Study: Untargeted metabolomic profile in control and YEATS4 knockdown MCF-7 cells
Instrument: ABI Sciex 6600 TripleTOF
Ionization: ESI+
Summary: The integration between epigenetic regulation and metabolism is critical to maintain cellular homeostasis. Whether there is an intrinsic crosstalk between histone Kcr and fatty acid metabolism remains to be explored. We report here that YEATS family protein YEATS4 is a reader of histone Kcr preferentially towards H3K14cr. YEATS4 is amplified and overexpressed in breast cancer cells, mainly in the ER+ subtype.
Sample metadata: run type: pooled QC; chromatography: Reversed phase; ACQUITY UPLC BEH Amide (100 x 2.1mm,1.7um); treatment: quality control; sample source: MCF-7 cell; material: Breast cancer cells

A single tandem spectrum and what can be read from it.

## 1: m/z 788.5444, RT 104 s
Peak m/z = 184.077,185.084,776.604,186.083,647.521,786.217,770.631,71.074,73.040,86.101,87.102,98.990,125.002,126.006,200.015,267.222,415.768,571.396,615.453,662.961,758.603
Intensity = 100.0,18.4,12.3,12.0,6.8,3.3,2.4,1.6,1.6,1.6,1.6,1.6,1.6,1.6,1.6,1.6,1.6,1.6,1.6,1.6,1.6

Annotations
1 (788.5444): The ion is C42H79NO10P+.
